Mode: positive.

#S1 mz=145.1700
strong (>30%): 100.1121 [C6H14N+ loss of C2H7N]
medium (5-30%): 72.0810 [C4H10N+ loss of C4H11N] 84.9597 101.1155 121.9663 122.0194
weak (<5%): 103.9556 123.9645 145.1700 [C8H21N2+ (precursor)]
Interpretation: C8H21N2+; most likely C8H20N2 as [M+H]+. No structure assigned. Likely class: Organonitrogen compounds. (p = 0.92). Retention time: 4 s.
Possible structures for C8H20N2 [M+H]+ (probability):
- N,N'-diethylbutane-1,4-diamine, CCNCCCCNCC, p=17%
- something else, p=83%

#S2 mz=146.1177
strong (>30%): 60.0812 [C3H10N+ loss of C4H6O2] 87.0440 [C4H7O2+ loss of C3H9N] 146.1177 [C7H16NO2+ (precursor)]
medium (5-30%): 101.0597 [C5H9O2+ loss of C2H7N] 128.1071 [C7H14NO+ loss of H2O]
weak (<5%): 84.0444 [C4H6NO+ loss of C3H10O] 84.0808 [C5H10N+ loss of C2H6O2] 86.0964 [C5H12N+ loss of C2H4O2] 88.0474 100.1120 [C6H14N+ loss of CH2O2]
Interpretation: Ion formula C7H16NO2+; adduct and structure open. (p = 1.00). Retention time: 15 s.

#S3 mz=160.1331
strong (>30%): 101.0597 [C5H9O2+ loss of C3H9N] 160.1331 [C8H18NO2+ (precursor)]
medium (5-30%): 55.0547 [C4H7+] 60.0812 [C3H10N+] 113.9638 131.9744
weak (<5%): 72.9373 83.0492 [C5H7O+ loss of C3H11NO] 102.0631 141.9588
Interpretation: Ion formula C8H18NO2+; adduct and structure open. (p = 1.00). Retention time: 16 s.

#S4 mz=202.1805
strong (>30%): 102.0913 [C5H12NO+] 202.1804 [C11H24NO2+ (precursor)]
medium (5-30%): 62.0604 [C2H8NO+]
weak (<5%): 57.0703 85.0284 85.0648 [C5H9O+] 100.0757 103.0947 123.1169 [C9H15+ loss of C2H9NO2] 146.1177 [C7H16NO2+ loss of C4H8]
Interpretation: Putatively 4-Hydroxy-1-(2-hydroxyethyl)-2,2,6,6-tetramethylpiperidine (C11H23NO2, [M+H]+): CC1(C)CC(O)CC(C)(C)N1CCO. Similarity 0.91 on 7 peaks. Retention time: 16 s.

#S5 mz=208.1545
strong (>30%): 146.1177 [C7H16NO2+ loss of C2H6O2] 208.1545 [C9H22NO4+ (precursor)]
medium (5-30%): 70.0654 [C4H8N+] 88.0757 [C4H10NO+] 132.1021 [C6H14NO2+ loss of C3H8O2] 150.1125 [C6H16NO3+ loss of C3H6O]
weak (<5%): 59.0495 [C3H7O+] 74.0602 [C3H8NO+] 84.9597 110.0601 [C6H8NO+ loss of C3H14O3]
Interpretation: Ion formula C9H22NO4+; adduct and structure open. (p = 1.00). Retention time: 17 s.
Possible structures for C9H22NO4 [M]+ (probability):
- tris(2-hydroxyethyl)-(2-hydroxypropyl)azanium, CC(O)C[N+](CCO)(CCO)CCO, p=19%
- something else, p=81%

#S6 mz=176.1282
strong (>30%): 101.0598 [C5H9O2+ loss of C3H9NO] 125.0028 140.1073 [C8H14NO+ loss of 2 H2O] 176.1283 [C8H18NO3+ (precursor)]
medium (5-30%): 58.0656 [C3H8N+] 76.0759 [C3H10NO+] 106.9920 112.1121 [C7H14N+ loss of CH2O2 + H2O] 131.9745 158.1176 [C8H16NO2+ loss of H2O]
Interpretation: C8H18NO3+; most likely C8H17NO3 as [M+H]+. No structure assigned. (p = 0.97). Retention time: 17 s.
Possible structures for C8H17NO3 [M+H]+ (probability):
- 5-(2-hydroxypropylamino)pentanoic acid, CC(O)CNCCCCC(=O)O, p=26%
- 5-(3-hydroxypropylamino)pentanoic acid, O=C(O)CCCCNCCCO, p=7%
- something else, p=67%

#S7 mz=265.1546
strong (>30%): 265.1544 [C14H21N2O3+ (precursor)]
medium (5-30%): 101.0596 [C5H9O2+] 165.1023 [C9H13N2O+] 166.0866 [C9H12NO2+ loss of C5H9NO]
weak (<5%): 55.0547 [C4H7+] 75.1033 192.1717
Interpretation: Ion formula C14H21N2O3+; adduct and structure open. (p = 0.99). Retention time: 44 s.

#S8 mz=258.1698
strong (>30%): 58.0656 [C3H8N+] 258.1699 [C13H24NO4+ (precursor)]
medium (5-30%): 81.0700 [C6H9+] 84.0809 [C5H10N+] 123.1170 [C9H15+]
weak (<5%): 51.9974 77.9873 91.8894 103.9928 248.7376
Interpretation: C13H24NO4+; most likely C13H23NO4 as [M+H]+. No structure assigned. (p = 0.98). Retention time: 51 s.
Possible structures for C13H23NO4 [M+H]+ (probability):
- 4-oxo-4-(2,2,6,6-tetramethylpiperidin-4-yl)oxybutanoic acid, CC1(C)CC(OC(=O)CCC(=O)O)CC(C)(C)N1, p=39%
- COC(=O)CC(=O)OC1CC(C)(C)NC(C)(C)C1, p=7%
- something else, p=54%

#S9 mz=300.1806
strong (>30%): 100.0757 [C5H10NO+]
medium (5-30%): 70.0654 [C4H8N+] 123.1170 [C9H15+] 164.9207 182.1543 [C11H20NO+] 270.1695 [C14H24NO4+ loss of CH2O] 300.1802 [C15H26NO5+ (precursor)]
weak (<5%): 89.0597 [C4H9O2+] 133.0866 [C6H13O3+] 296.8023
Interpretation: Ion formula C15H26NO5+; adduct and structure open. (p = 0.99). Retention time: 98 s.

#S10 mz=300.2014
strong (>30%): 89.0597 [C4H9O2+ (*CCOCCO)] 133.0862 [C6H13O3+ (*CCOCCOCCO)] 283.1749 [C12H27O7+ loss of NH3]
medium (5-30%): 100.0756 177.1123 284.1790
weak (<5%): 134.0895 141.1272 [C9H17O+] 164.9207 212.9398
Interpretation: [M+NH4]+ of C12H26O7: Hexaethylene glycol, OCCOCCOCCOCCOCCOCCO. Likely class: Organooxygen compounds. (p = 0.92). Retention time: 110 s.
Possible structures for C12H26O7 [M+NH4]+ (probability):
- Hexaethylene glycol, OCCOCCOCCOCCOCCOCCO, p=92%
- something else, p=8%

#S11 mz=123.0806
strong (>30%): 123.0805 [C8H11O+ (precursor)]
medium (5-30%): 56.9652 70.0128 79.0180 [C5H3O+ loss of C3H8] 88.0232 100.0243
weak (<5%): 67.0546 [C5H7+ loss of C3H4O] 79.0544 [C6H7+ loss of C2H4O] 95.0491 [C6H7O+ loss of C2H4] 95.0855 [C7H11+ loss of CO]
Interpretation: C8H11O+; most likely C8H10O as [M+H]+. No structure assigned. (p = 0.96). Retention time: 116 s.

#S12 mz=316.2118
strong (>30%): 102.0914 [C5H12NO+] 316.2117 [C16H30NO5+ (precursor)]
medium (5-30%): 62.0604 [C2H8NO+] 103.0947 123.1169 [C9H15+]
weak (<5%): 81.0700 [C6H9+] 84.0809 115.0391 124.1203 128.1071
Interpretation: C16H30NO5+; most likely C16H29NO5 as [M+H]+. No structure assigned. Likely class: Fatty Acyls. (p = 0.92). Retention time: 124 s.
Possible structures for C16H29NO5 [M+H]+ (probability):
- COC(=O)CCC(=O)OCCN1C(C)(C)CC(O)CC1(C)C, p=11%
- CC1(C)CC(OC(=O)CCCC(=O)O)CC(C)(C)N1CCO (in silico), p=3%
- COC(=O)CCC(=O)OC1CC(C)(C)N(CCO)C(C)(C)C1 (in silico), p=3%
- something else, p=83%

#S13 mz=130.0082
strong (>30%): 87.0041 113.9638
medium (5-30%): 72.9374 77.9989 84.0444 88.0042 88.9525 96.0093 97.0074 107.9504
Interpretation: No annotation. Retention time: 126 s.

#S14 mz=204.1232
strong (>30%): 90.9766 109.0649 [C7H9O+ loss of C2H9NO3] 169.0860 [C9H13O3+ loss of H2O + NH3]
medium (5-30%): 81.0700 [C6H9+] 123.0806 [C8H11O+ loss of CH7NO3] 127.0757 [C7H11O2+ loss of C2H7NO2] 128.9510 139.9825 141.0913 [C8H13O2+ loss of CH5NO2] 163.9402
Interpretation: C9H18NO4+; most likely C9H14O4 as [M+NH4]+. No structure assigned. (p = 0.95). Retention time: 129 s.
Possible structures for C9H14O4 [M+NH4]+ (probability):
- 1,1-Cyclopentanediacetic acid, O=C(O)CC1(CC(=O)O)CCCC1, p=35%
- something else, p=65%

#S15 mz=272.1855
strong (>30%): 58.0656 [C3H8N+] 272.1855 [C14H26NO4+ (precursor)]
medium (5-30%): 81.0700 [C6H9+] 84.0809 [C5H10N+] 115.0391 [C5H7O3+] 123.1170 [C9H15+] 140.1436 [C9H18N+]
weak (<5%): 84.9598 90.9767 192.9111
Interpretation: C14H26NO4+; most likely C14H25NO4 as [M+H]+. No structure assigned. Likely class: Fatty Acyls. (p = 0.97). Retention time: 130 s.
Possible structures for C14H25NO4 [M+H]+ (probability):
- COC(=O)CCC(=O)OC1CC(C)(C)NC(C)(C)C1, p=25%
- CC1(C)CC(OC(=O)CCCC(=O)O)CC(C)(C)N1, p=23%
- CC(CC(=O)OC1CC(C)(C)NC(C)(C)C1)C(=O)O, p=4%
- something else, p=48%

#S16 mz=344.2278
strong (>30%): 89.0597 [C4H9O2+ (*CCOCCO)] 133.0861 [C6H13O3+ (*CCOCCOCCO)]
medium (5-30%): 134.0895 177.1121 [C8H17O4+ (*CCOCCOCCOCCO)] 327.2009 [C14H31O8+ loss of NH3]
weak (<5%): 87.0442 90.0630 203.0422 325.0872 328.2043
Interpretation: [M+NH4]+ of C14H30O8: heptaethylene glycol, OCCOCCOCCOCCOCCOCCOCCO. Likely class: Organooxygen compounds. (p = 0.96). Retention time: 132 s.
Possible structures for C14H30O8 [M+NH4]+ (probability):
- heptaethylene glycol, OCCOCCOCCOCCOCCOCCOCCO, p=96%
- something else, p=4%

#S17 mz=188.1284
strong (>30%): 110.0965 [C7H12N+ loss of C2H6O3] 111.0805 [C7H11O+ loss of C2H7NO2] 125.0963 [C8H13O+ loss of CH5NO2] 138.0916 [C8H12NO+ loss of CH6O2] 156.1020 [C8H14NO2+ loss of CH4O] 170.1178 [C9H16NO2+ loss of H2O]
medium (5-30%): 71.0494 [C4H7O+] 83.0857 [C6H11+] 93.0699 [C7H9+ loss of C2H9NO3] 153.0911 [C9H13O2+ loss of H2O + NH3]
Interpretation: Ion formula C9H18NO3+; adduct and structure open. (p = 0.96). Retention time: 133 s.

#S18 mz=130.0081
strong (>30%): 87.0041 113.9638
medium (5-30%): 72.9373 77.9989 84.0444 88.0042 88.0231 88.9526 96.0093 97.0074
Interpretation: Unknown. Retention time: 138 s.

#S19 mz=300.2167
strong (>30%): 86.0964 [C5H12N+] 300.2164 [C16H30NO4+ (precursor)]
medium (5-30%): 81.0700 [C6H9+] 89.0596 112.1121 [C7H14N+] 119.0493 [C8H7O+] 123.1170 [C9H15+] 133.0862
weak (<5%): 130.1227 168.1750
Interpretation: Ion formula C16H30NO4+; adduct and structure open. (p = 1.00). Retention time: 138 s.

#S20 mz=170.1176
strong (>30%): 83.0856 [C6H11+ loss of C3H5NO2] 97.1012 [C7H13+ loss of C2H3NO2] 100.1121 [C6H14N+ loss of C3H2O2] 107.0856 [C8H11+ loss of CH5NO2] 111.0805 [C7H11O+ loss of C2H5NO] 125.0963 [C8H13O+ loss of CH3NO]
medium (5-30%): 55.0547 [C4H7+] 142.1466 148.9771 170.1175 [C9H16NO2+ (precursor)]
Interpretation: C9H16NO2+; most likely C9H15NO2 as [M+H]+. No structure assigned. (p = 0.80). Retention time: 150 s.

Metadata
Organism: Homo sapiens
Mass spectrometer: Q Exactive
Clinical group: schizophrenia
Method: positive mode, Q Exactive
Material: stool
Study: Schizophrenia and aging study
Tags: Metabolomics, Stool, LC/MS
